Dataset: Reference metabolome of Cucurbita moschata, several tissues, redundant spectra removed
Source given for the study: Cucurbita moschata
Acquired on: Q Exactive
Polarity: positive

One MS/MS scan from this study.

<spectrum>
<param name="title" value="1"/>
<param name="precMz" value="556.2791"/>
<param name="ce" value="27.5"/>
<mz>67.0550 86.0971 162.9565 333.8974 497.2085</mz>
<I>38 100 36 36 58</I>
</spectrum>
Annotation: Not annotated.
